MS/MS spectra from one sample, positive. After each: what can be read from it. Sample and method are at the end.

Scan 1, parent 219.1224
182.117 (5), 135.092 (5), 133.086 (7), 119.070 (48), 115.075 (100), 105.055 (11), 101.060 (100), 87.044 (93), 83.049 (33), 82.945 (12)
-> Ion C10H19O5+, likely [M+H]+ of C10H18O5; structure open. (p = 0.99). It comes off at 3.8 min.
Structure candidates for C10H18O5 [M+H]+, most likely first: 3-(3-hydroxypentanoyloxy)pentanoic acid, CCC(O)CC(=O)OC(CC)CC(=O)O (13%) | 3-(3-hydroxyhexanoyloxy)butanoic acid, CCCC(O)CC(=O)OC(C)CC(=O)O (12%) | none of these (75%)
Annotated peaks: 133.086 C6H13O3+ (loss of C4H6O2) | 119.070 C5H11O3+ (loss of C5H8O2) | 115.075 C6H11O2+ (loss of C4H8O3) | 105.055 C4H9O3+ (loss of C6H10O2) | 101.060 C5H9O2+ (loss of C5H10O3) | 87.044 C4H7O2+ (loss of C6H12O3) | 83.049 C5H7O+ (loss of C5H12O4)

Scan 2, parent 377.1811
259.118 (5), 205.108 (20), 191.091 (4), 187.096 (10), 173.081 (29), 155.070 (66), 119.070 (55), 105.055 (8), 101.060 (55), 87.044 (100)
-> Ion formula C17H29O9+; adduct and structure open. Likely class: Carboxylic acids and derivatives. (p = 1.00). It comes off at 3.6 min.
Annotated peaks: 259.118 C12H19O6+ (loss of C5H10O3) | 205.108 C9H17O5+ (loss of C8H12O4) | 187.096 C9H15O4+ (loss of C8H14O5) | 173.081 C8H13O4+ | 155.070 C8H11O3+ | 119.070 C5H11O3+ | 105.055 C4H9O3+ | 101.060 C5H9O2+ | 87.044 C4H7O2+

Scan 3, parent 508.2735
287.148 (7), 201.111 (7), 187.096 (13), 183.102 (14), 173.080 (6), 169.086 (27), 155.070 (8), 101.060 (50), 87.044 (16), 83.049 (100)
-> Ion C23H42NO11+, likely [M+NH4]+ of C23H38O11; structure open. Likely class: Carboxylic acids and derivatives. (p = 0.99). It comes off at 4.2 min.
Annotated peaks: 287.148 C14H23O6+ | 201.111 C10H17O4+ | 187.096 C9H15O4+ | 183.102 C10H15O3+ | 173.080 C8H13O4+ | 169.086 C9H13O3+ | 155.070 C8H11O3+ | 101.060 C5H9O2+ | 87.044 C4H7O2+ | 83.049 C5H7O+

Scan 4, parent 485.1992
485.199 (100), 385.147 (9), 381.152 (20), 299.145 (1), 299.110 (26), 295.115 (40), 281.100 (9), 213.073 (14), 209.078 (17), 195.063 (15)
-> Ion C21H34NaO11+, likely [M+Na]+ of C21H34O11; structure open. Likely class: Carboxylic acids and derivatives. (p = 1.00). It comes off at 4.0 min.
Structure candidates for C21H34O11 [M+Na]+, most likely first: COC(=O)CC(C)OC(=O)CC(C)OC(=O)CC(C)OC(=O)CC(C)OC(=O)CC(C)O (in silico) (23%) | none of these (77%)
Annotated peaks: 485.199 C21H34NaO11+ precursor | 385.147 C16H26NaO9+ (loss of C5H8O2) | 381.152 C17H26NaO8+ (loss of C4H8O3) | 299.110 C12H20NaO7+ (loss of C9H14O4) | 295.115 C13H20NaO6+ (loss of C8H14O5) | 281.100 C12H18NaO6+ | 213.073 C8H14NaO5+ | 209.078 C9H14NaO4+ | 195.063 C8H12NaO4+

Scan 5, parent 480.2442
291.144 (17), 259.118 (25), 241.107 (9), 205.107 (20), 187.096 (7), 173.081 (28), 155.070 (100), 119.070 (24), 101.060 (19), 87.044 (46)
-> Ion C21H38NO11+, likely [M+NH4]+ of C21H34O11; structure open. Likely class: Carboxylic acids and derivatives. (p = 0.99). It comes off at 4.0 min.
Structure candidates for C21H34O11 [M+NH4]+, most likely first: COC(=O)CC(C)OC(=O)CC(C)OC(=O)CC(C)OC(=O)CC(C)OC(=O)CC(C)O (in silico) (18%) | none of these (82%)
Annotated peaks: 291.144 C13H23O7+ (loss of C8H15NO4) | 259.118 C12H19O6+ | 241.107 C12H17O5+ | 205.107 C9H17O5+ | 187.096 C9H15O4+ | 173.081 C8H13O4+ | 155.070 C8H11O3+ | 119.070 C5H11O3+ | 101.060 C5H9O2+ | 87.044 C4H7O2+

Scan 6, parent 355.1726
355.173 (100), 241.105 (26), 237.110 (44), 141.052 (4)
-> Ion C16H28NaO7+, likely [M+Na]+ of C16H28O7; structure open. (p = 0.98). It comes off at 4.1 min.
Structure candidates for C16H28O7 [M+Na]+, most likely first: COC(=O)C(OC(=O)C(OC(=O)C(O)C(C)C)C(C)C)C(C)C (9%) | CCCCC(O)C(=O)OC(=O)C(CCC)OC(=O)C(O)C(C)C (3%) | none of these (88%)
Annotated peaks: 355.173 C16H28NaO7+ precursor | 241.105 C10H18NaO5+ (loss of C6H10O2) | 237.110 C11H18NaO4+ (loss of C5H10O3) | 141.052 C5H10NaO3+

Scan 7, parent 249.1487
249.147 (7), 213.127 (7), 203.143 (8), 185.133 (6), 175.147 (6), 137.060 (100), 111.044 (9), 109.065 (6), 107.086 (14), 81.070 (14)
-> Ion formula C15H21O3+; adduct and structure open. (p = 1.00). It comes off at 4.2 min.
Annotated peaks: 249.147 C15H21O3+ precursor | 213.127 C15H17O+ (loss of 2 H2O) | 203.143 C14H19O+ (loss of CH2O2) | 185.133 C14H17+ (loss of CH2O2 + H2O) | 175.147 C13H19+ (loss of C2H2O3) | 137.060 C8H9O2+ (loss of C7H12O) | 111.044 C6H7O2+ (loss of C9H14O) | 109.065 C7H9O+ (loss of C8H12O2) | 107.086 C8H11+ (loss of C7H10O3) | 81.070 C6H9+ (loss of C9H12O3)

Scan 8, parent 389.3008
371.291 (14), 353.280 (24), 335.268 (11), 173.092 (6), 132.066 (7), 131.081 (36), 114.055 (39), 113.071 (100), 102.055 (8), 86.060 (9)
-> Ion C20H41N2O5+, likely [M+H]+ of C20H40N2O5; structure open. (p = 0.98). It comes off at 4.1 min.
Annotated peaks: 371.291 C20H39N2O4+ (loss of H2O) | 353.280 C20H37N2O3+ (loss of 2 H2O) | 335.268 C20H35N2O2+ (loss of 3 H2O) | 173.092 C7H13N2O3+ | 132.066 C5H10NO3+ | 131.081 C5H11N2O2+ | 114.055 C5H8NO2+ | 113.071 C5H9N2O+ | 102.055 C4H8NO2+ | 86.060 C4H8NO+

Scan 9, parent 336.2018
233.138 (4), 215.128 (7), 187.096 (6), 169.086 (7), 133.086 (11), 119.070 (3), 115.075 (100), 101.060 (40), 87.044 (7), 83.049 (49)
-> Ion formula C15H30NO7+; adduct and structure open. (p = 1.00). It comes off at 3.8 min.
Annotated peaks: 233.138 C11H21O5+ (loss of C4H9NO2) | 215.128 C11H19O4+ (loss of C4H11NO3) | 187.096 C9H15O4+ (loss of C6H15NO3) | 169.086 C9H13O3+ (loss of C6H17NO4) | 133.086 C6H13O3+ | 115.075 C6H11O2+ | 101.060 C5H9O2+ | 87.044 C4H7O2+ | 83.049 C5H7O+

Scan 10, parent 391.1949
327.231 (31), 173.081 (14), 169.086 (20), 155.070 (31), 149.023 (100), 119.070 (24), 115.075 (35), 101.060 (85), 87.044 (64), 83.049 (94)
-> Ion C18H31O9+, likely [M+H]+ of C18H30O9; structure open. Likely class: Carboxylic acids and derivatives. (p = 0.97). It comes off at 3.9 min.
Annotated peaks: 173.081 C8H13O4+ | 169.086 C9H13O3+ | 155.070 C8H11O3+ | 149.023 C8H5O3+ | 119.070 C5H11O3+ | 115.075 C6H11O2+ | 101.060 C5H9O2+ | 87.044 C4H7O2+ | 83.049 C5H7O+

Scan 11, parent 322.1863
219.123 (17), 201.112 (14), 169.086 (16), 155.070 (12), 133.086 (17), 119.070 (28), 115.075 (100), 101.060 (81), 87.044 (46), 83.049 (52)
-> Ion C14H28NO7+, likely [M+NH4]+ of C14H24O7; structure open. Likely class: Carboxylic acids and derivatives. (p = 0.97). It comes off at 3.5 min.
Structure candidates for C14H24O7 [M+NH4]+, most likely first: COC(=O)CC(C)OC(=O)CC(C)OC(=O)CC(C)OC (14%) | CCC(CC(=O)OC(C)CC(=O)OC)OC(=O)CC(C)O (in silico) (3%) | none of these (83%)
Annotated peaks: 219.123 C10H19O5+ (loss of C4H9NO2) | 201.112 C10H17O4+ (loss of C4H11NO3) | 169.086 C9H13O3+ (loss of C5H15NO4) | 155.070 C8H11O3+ (loss of C6H17NO4) | 133.086 C6H13O3+ (loss of C8H15NO4) | 119.070 C5H11O3+ | 115.075 C6H11O2+ | 101.060 C5H9O2+ | 87.044 C4H7O2+ | 83.049 C5H7O+

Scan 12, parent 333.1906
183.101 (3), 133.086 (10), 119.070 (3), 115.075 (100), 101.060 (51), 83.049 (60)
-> Ion C16H29O7+, likely [M+H]+ of C16H28O7; structure open. (p = 0.98). It comes off at 4.0 min.
Annotated peaks: 133.086 C6H13O3+ | 115.075 C6H11O2+ | 101.060 C5H9O2+ | 83.049 C5H7O+

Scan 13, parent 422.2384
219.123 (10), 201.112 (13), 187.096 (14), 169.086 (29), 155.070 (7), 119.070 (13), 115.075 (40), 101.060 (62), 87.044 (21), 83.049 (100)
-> Ion C19H36NO9+, likely [M+NH4]+ of C19H32O9; structure open. (p = 0.95). It comes off at 4.1 min.
Annotated peaks: 219.123 C10H19O5+ | 201.112 C10H17O4+ | 187.096 C9H15O4+ | 169.086 C9H13O3+ | 155.070 C8H11O3+ | 119.070 C5H11O3+ | 115.075 C6H11O2+ | 101.060 C5H9O2+ | 87.044 C4H7O2+ | 83.049 C5H7O+

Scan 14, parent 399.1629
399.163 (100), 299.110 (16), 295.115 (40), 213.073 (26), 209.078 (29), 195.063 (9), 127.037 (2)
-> Ion C17H28NaO9+, likely [M+Na]+ of C17H28O9; structure open. Likely class: Carboxylic acids and derivatives. (p = 0.99). It comes off at 3.6 min.
Structure candidates for C17H28O9 [M+Na]+, most likely first: COC(=O)CC(C)OC(=O)CC(C)OC(=O)CC(C)OC(=O)CC(C)O (in silico) (20%) | none of these (80%)
Annotated peaks: 399.163 C17H28NaO9+ precursor | 299.110 C12H20NaO7+ (loss of C5H8O2) | 295.115 C13H20NaO6+ (loss of C4H8O3) | 213.073 C8H14NaO5+ (loss of C9H14O4) | 209.078 C9H14NaO4+ (loss of C8H14O5) | 195.063 C8H12NaO4+ | 127.037 C4H8NaO3+

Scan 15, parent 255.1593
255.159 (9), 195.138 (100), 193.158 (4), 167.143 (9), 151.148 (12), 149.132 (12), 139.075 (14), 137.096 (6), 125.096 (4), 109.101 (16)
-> Ion formula C14H23O4+; adduct and structure open. (p = 0.99). It comes off at 3.9 min.
Annotated peaks: 255.159 C14H23O4+ precursor | 195.138 C12H19O2+ (loss of C2H4O2) | 193.158 C13H21O+ (loss of CH2O3) | 167.143 C11H19O+ (loss of C3H4O3) | 151.148 C11H19+ (loss of C3H4O4) | 149.132 C11H17+ (loss of C3H6O4) | 139.075 C8H11O2+ (loss of C6H12O2) | 137.096 C9H13O+ (loss of C5H10O3) | 125.096 C8H13O+ (loss of C6H10O3) | 109.101 C8H13+ (loss of C6H10O4)

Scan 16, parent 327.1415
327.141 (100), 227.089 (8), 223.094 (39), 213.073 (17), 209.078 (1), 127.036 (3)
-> Ion C14H24NaO7+, likely [M+Na]+ of C14H24O7; structure open. (p = 0.96). It comes off at 3.5 min.
Structure candidates for C14H24O7 [M+Na]+, most likely first: CCOC(=O)CC(C)OC(=O)CC(C)OC(=O)CC(C)O (35%) | none of these (65%)
Annotated peaks: 327.141 C14H24NaO7+ precursor | 227.089 C9H16NaO5+ (loss of C5H8O2) | 223.094 C10H16NaO4+ (loss of C4H8O3) | 213.073 C8H14NaO5+ (loss of C6H10O2) | 127.036 C4H8NaO3+

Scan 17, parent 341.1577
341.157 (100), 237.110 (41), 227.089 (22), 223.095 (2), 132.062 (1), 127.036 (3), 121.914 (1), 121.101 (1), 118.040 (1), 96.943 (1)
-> Ion formula C15H26NaO7+; adduct and structure open. (p = 0.95). It comes off at 3.7 min.
Annotated peaks: 341.157 C15H26NaO7+ precursor | 237.110 C11H18NaO4+ (loss of C4H8O3) | 227.089 C9H16NaO5+ (loss of C6H10O2) | 223.095 C10H16NaO4+ (loss of C5H10O3) | 127.036 C4H8NaO3+

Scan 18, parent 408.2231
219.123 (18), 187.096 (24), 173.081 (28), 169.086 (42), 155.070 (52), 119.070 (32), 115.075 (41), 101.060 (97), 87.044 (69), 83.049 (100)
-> Ion C18H34NO9+, likely [M+NH4]+ of C18H30O9; structure open. Likely class: Carboxylic acids and derivatives. (p = 1.00). It comes off at 3.9 min.
Annotated peaks: 219.123 C10H19O5+ (loss of C8H15NO4) | 187.096 C9H15O4+ | 173.081 C8H13O4+ | 169.086 C9H13O3+ | 155.070 C8H11O3+ | 119.070 C5H11O3+ | 115.075 C6H11O2+ | 101.060 C5H9O2+ | 87.044 C4H7O2+ | 83.049 C5H7O+

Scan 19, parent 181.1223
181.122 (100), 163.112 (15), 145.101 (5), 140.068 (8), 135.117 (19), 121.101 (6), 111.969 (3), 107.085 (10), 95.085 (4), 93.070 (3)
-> Neutral formula C11H16O2 ([M+H]+); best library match Dihydroactinidiolide, SMILES CC1(C)CCCC2(C)OC(=O)C=C12. Regioisomers cannot be ruled out by MS2. Class: Benzofurans. It comes off at 3.8 min.
Annotated peaks: 181.122 C11H17O2+ precursor | 163.112 C11H15O+ (loss of H2O) | 145.101 C11H13+ (loss of 2 H2O) | 135.117 C10H15+ (loss of CH2O2) | 121.101 C9H13+ (loss of C2H4O2) | 107.085 C8H11+ (loss of C3H6O2) | 95.085 C7H11+ (loss of C4H6O2) | 93.070 C7H9+ (loss of C4H8O2)

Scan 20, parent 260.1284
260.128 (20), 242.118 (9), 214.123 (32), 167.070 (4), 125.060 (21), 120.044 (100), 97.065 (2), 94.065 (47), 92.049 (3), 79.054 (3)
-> Ion C15H18NO3+, likely [M+H]+ of C15H17NO3; structure open. (p = 0.91). It comes off at 3.9 min.
Annotated peaks: 260.128 C15H18NO3+ precursor | 242.118 C15H16NO2+ (loss of H2O) | 214.123 C14H16NO+ (loss of CH2O2) | 125.060 C7H9O2+ (loss of C8H9NO) | 120.044 C7H6NO+ (loss of C8H12O2) | 94.065 C6H8N+ (loss of C9H10O3)

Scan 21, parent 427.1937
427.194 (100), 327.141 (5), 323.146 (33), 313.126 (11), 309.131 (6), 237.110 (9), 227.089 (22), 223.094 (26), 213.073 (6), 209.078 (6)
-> Ion C19H32NaO9+, likely [M+Na]+ of C19H32O9; structure open. (p = 0.97). It comes off at 4.1 min.
Annotated peaks: 427.194 C19H32NaO9+ precursor | 327.141 C14H24NaO7+ (loss of C5H8O2) | 323.146 C15H24NaO6+ (loss of C4H8O3) | 313.126 C13H22NaO7+ (loss of C6H10O2) | 309.131 C14H22NaO6+ (loss of C5H10O3) | 237.110 C11H18NaO4+ (loss of C8H14O5) | 227.089 C9H16NaO5+ | 223.094 C10H16NaO4+ | 213.073 C8H14NaO5+ | 209.078 C9H14NaO4+

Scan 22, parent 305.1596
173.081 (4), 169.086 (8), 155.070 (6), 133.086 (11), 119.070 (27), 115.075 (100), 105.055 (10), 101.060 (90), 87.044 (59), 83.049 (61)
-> Ion C14H25O7+, likely [M+H]+ of C14H24O7; structure open. (p = 0.98). It comes off at 3.5 min.
Annotated peaks: 169.086 C9H13O3+ (loss of C5H12O4) | 155.070 C8H11O3+ (loss of C6H14O4) | 133.086 C6H13O3+ (loss of C8H12O4) | 119.070 C5H11O3+ (loss of C9H14O4) | 115.075 C6H11O2+ (loss of C8H14O5) | 105.055 C4H9O3+ | 101.060 C5H9O2+ | 87.044 C4H7O2+ | 83.049 C5H7O+

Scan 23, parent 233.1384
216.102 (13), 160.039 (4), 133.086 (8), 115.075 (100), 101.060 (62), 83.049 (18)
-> Ion C11H21O5+, likely [M+H]+ of C11H20O5; structure open. (p = 0.94). It comes off at 4.1 min.
Annotated peaks: 133.086 C6H13O3+ (loss of C5H8O2) | 115.075 C6H11O2+ (loss of C5H10O3) | 101.060 C5H9O2+ (loss of C6H12O3) | 83.049 C5H7O+ (loss of C6H14O4)

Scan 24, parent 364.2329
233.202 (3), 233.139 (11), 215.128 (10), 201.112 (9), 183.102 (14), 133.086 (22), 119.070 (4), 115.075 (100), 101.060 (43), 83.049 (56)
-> Ion C17H34NO7+, likely [M+NH4]+ of C17H30O7; structure open. (p = 0.96). It comes off at 4.1 min.
Annotated peaks: 233.139 C11H21O5+ (loss of C6H13NO2) | 215.128 C11H19O4+ (loss of C6H15NO3) | 201.112 C10H17O4+ (loss of C7H17NO3) | 183.102 C10H15O3+ (loss of C7H19NO4) | 133.086 C6H13O3+ | 119.070 C5H11O3+ | 115.075 C6H11O2+ | 101.060 C5H9O2+ | 83.049 C5H7O+

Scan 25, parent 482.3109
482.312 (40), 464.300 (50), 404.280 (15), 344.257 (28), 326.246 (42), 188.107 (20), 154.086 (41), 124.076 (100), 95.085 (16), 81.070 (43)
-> Ion formula C26H44NO7+; adduct and structure open. Likely class: Prenol lipids. (p = 0.99). It comes off at 4.0 min.
Annotated peaks: 482.312 C26H44NO7+ precursor | 464.300 C26H42NO6+ (loss of H2O) | 404.280 C24H38NO4+ (loss of C2H6O3) | 344.257 C22H34NO2+ (loss of C4H10O5) | 188.107 C12H14NO+ | 154.086 C8H12NO2+ | 124.076 C7H10NO+ | 95.085 C7H11+ | 81.070 C6H9+

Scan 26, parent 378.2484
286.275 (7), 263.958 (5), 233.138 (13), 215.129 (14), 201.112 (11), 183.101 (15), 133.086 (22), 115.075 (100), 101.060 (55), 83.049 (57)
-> Ion C18H36NO7+, likely [M+NH4]+ of C18H32O7; structure open. (p = 0.96). It comes off at 4.1 min.
Annotated peaks: 233.138 C11H21O5+ (loss of C7H15NO2) | 215.129 C11H19O4+ (loss of C7H17NO3) | 201.112 C10H17O4+ (loss of C8H19NO3) | 183.101 C10H15O3+ (loss of C8H21NO4) | 133.086 C6H13O3+ | 115.075 C6H11O2+ | 101.060 C5H9O2+ | 83.049 C5H7O+

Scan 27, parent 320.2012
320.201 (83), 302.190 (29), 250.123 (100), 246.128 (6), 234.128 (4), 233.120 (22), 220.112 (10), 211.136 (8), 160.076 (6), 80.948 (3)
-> Ion formula probably C22H26NO+. (p = 0.84). It comes off at 3.9 min.
Annotated peaks: 320.201 C22H26NO+ precursor | 302.190 C22H24N+ (loss of H2O) | 250.123 C17H16NO+ (loss of C5H10) | 246.128 C18H16N+ (loss of C4H10O) | 233.120 C17H15N+• | 220.112 C16H14N+ (loss of C6H12O) | 160.076 C10H10NO+ (loss of C12H16)

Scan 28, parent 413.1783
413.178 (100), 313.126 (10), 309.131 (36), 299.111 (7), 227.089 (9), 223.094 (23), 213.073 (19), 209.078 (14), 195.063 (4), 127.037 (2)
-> Ion C18H30NaO9+, likely [M+Na]+ of C18H30O9; structure open. (p = 0.99). It comes off at 3.9 min.
Structure candidates for C18H30O9 [M+Na]+, most likely first: CCOC(=O)CC(C)OC(=O)CC(C)OC(=O)CC(C)OC(=O)CC(C)O (in silico) (19%) | none of these (81%)
Annotated peaks: 413.178 C18H30NaO9+ precursor | 313.126 C13H22NaO7+ (loss of C5H8O2) | 309.131 C14H22NaO6+ (loss of C4H8O3) | 299.111 C12H20NaO7+ (loss of C6H10O2) | 227.089 C9H16NaO5+ (loss of C9H14O4) | 223.094 C10H16NaO4+ (loss of C8H14O5) | 213.073 C8H14NaO5+ | 209.078 C9H14NaO4+ | 195.063 C8H12NaO4+ | 127.037 C4H8NaO3+

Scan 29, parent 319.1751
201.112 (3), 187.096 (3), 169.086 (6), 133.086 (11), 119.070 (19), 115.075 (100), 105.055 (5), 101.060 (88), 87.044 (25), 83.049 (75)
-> Ion C15H27O7+, likely [M+H]+ of C15H26O7; structure open. (p = 0.98). It comes off at 3.8 min.
Annotated peaks: 169.086 C9H13O3+ (loss of C6H14O4) | 133.086 C6H13O3+ (loss of C9H14O4) | 119.070 C5H11O3+ | 115.075 C6H11O2+ | 105.055 C4H9O3+ | 101.060 C5H9O2+ | 87.044 C4H7O2+ | 83.049 C5H7O+

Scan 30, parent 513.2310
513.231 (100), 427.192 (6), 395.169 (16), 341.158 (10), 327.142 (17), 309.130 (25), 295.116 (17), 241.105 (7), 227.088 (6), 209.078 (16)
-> Ion C23H38NaO11+, likely [M+Na]+ of C23H38O11; structure open. (p = 0.98). It comes off at 4.2 min.
Annotated peaks: 513.231 C23H38NaO11+ precursor | 427.192 C19H32NaO9+ (loss of C4H6O2) | 327.142 C14H24NaO7+ (loss of C9H14O4) | 309.130 C14H22NaO6+ | 241.105 C10H18NaO5+ | 209.078 C9H14NaO4+

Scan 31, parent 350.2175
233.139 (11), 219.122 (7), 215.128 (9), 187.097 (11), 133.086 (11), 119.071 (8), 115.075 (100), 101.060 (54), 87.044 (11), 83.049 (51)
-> Ion C16H32NO7+, likely [M+NH4]+ of C16H28O7; structure open. (p = 0.96). It comes off at 3.8 min.
Annotated peaks: 233.139 C11H21O5+ (loss of C5H11NO2) | 219.122 C10H19O5+ (loss of C6H13NO2) | 215.128 C11H19O4+ (loss of C5H13NO3) | 187.097 C9H15O4+ (loss of C7H17NO3) | 133.086 C6H13O3+ | 119.071 C5H11O3+ | 115.075 C6H11O2+ | 101.060 C5H9O2+ | 87.044 C4H7O2+ | 83.049 C5H7O+

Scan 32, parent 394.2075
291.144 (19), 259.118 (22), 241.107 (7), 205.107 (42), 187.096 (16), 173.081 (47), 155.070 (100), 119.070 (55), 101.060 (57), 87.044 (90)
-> Ion C17H32NO9+, likely [M+NH4]+ of C17H28O9; structure open. (p = 0.99). It comes off at 3.6 min.
Annotated peaks: 291.144 C13H23O7+ (loss of C4H9NO2) | 259.118 C12H19O6+ (loss of C5H13NO3) | 205.107 C9H17O5+ (loss of C8H15NO4) | 187.096 C9H15O4+ | 173.081 C8H13O4+ | 155.070 C8H11O3+ | 119.070 C5H11O3+ | 101.060 C5H9O2+ | 87.044 C4H7O2+

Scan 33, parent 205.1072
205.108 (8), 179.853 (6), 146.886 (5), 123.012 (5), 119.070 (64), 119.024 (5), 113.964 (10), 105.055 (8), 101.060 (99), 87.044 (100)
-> Ion C9H17O5+, likely [M+H]+ of C9H16O5; structure open. (p = 0.99). It comes off at 3.5 min.
Annotated peaks: 205.108 C9H17O5+ precursor | 119.070 C5H11O3+ (loss of C4H6O2) | 105.055 C4H9O3+ (loss of C5H8O2) | 101.060 C5H9O2+ (loss of C4H8O3) | 87.044 C4H7O2+ (loss of C5H10O3)

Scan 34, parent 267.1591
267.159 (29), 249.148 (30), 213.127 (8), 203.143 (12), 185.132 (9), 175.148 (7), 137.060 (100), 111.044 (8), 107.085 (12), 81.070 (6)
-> Ion formula C15H23O4+; adduct and structure open. (p = 1.00). It comes off at 4.2 min.
Annotated peaks: 267.159 C15H23O4+ precursor | 249.148 C15H21O3+ (loss of H2O) | 213.127 C15H17O+ (loss of 3 H2O) | 203.143 C14H19O+ (loss of CH2O2 + H2O) | 185.132 C14H17+ (loss of CH6O4) | 175.148 C13H19+ (loss of C2H4O4) | 137.060 C8H9O2+ (loss of C7H14O2) | 111.044 C6H7O2+ (loss of C9H16O2) | 107.085 C8H11+ (loss of C7H12O4) | 81.070 C6H9+ (loss of C9H14O4)

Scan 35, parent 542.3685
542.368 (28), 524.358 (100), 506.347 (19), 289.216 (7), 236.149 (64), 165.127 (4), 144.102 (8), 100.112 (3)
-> Ion formula probably C29H52NO8+. (p = 0.63). It comes off at 4.1 min.
Annotated peaks: 542.368 C29H52NO8+ precursor | 524.358 C29H50NO7+ (loss of H2O) | 506.347 C29H48NO6+ (loss of 2 H2O) | 289.216 C19H29O2+ | 236.149 C10H22NO5+ | 144.102 C7H14NO2+

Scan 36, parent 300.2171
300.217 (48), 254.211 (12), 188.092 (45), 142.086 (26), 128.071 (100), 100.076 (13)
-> Ion C16H30NO4+, likely [M+H]+ of C16H29NO4; structure open. Likely class: Carboxylic acids and derivatives. (p = 0.99). It comes off at 3.5 min.
Structure candidates for C16H29NO4 [M+H]+, most likely first: 4-(2-ethylhexoxy)-4-oxo-2-pyrrolidin-1-ylbutanoic acid, CCCCC(CC)COC(=O)CC(C(=O)O)N1CCCC1 (22%) | CCCCC(CC)COC(=O)CCN1CCCC1C(=O)O (in silico) (8%) | none of these (70%)
Annotated peaks: 300.217 C16H30NO4+ precursor | 254.211 C15H28NO2+ (loss of CH2O2) | 188.092 C8H14NO4+ (loss of C8H16) | 142.086 C7H12NO2+ (loss of C9H18O2) | 128.071 C6H10NO2+ (loss of C10H20O2) | 100.076 C5H10NO+

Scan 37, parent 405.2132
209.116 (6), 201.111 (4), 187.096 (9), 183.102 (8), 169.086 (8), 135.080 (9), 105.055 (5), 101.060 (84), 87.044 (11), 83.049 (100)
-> Ion C19H33O9+, likely [M+H]+ of C19H32O9; structure open. (p = 0.90). It comes off at 3.9 min.
Annotated peaks: 209.116 C12H17O3+ (loss of C7H16O6) | 201.111 C10H17O4+ | 187.096 C9H15O4+ | 183.102 C10H15O3+ | 169.086 C9H13O3+ | 135.080 C9H11O+ | 105.055 C4H9O3+ | 101.060 C5H9O2+ | 87.044 C4H7O2+ | 83.049 C5H7O+

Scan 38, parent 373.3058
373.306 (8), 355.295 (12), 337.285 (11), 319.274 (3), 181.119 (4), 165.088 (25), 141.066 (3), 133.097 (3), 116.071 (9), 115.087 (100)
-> Ion C20H41N2O4+, likely [M+H]+ of C20H40N2O4; structure open. Likely class: Carboxylic acids and derivatives. (p = 0.97). It comes off at 4.1 min.
Annotated peaks: 373.306 C20H41N2O4+ precursor | 355.295 C20H39N2O3+ (loss of H2O) | 337.285 C20H37N2O2+ (loss of 2 H2O) | 116.071 C5H10NO2+ | 115.087 C5H11N2O+

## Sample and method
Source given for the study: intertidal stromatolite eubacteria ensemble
Acquired on: Q Exactive
Preparation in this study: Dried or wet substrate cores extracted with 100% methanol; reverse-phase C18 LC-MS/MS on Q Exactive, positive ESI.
Run details: extract: methanol (100%); core depth: top; material: stromatolite substrate core; method: C18 reverse phase, positive ESI, Q Exactive
Data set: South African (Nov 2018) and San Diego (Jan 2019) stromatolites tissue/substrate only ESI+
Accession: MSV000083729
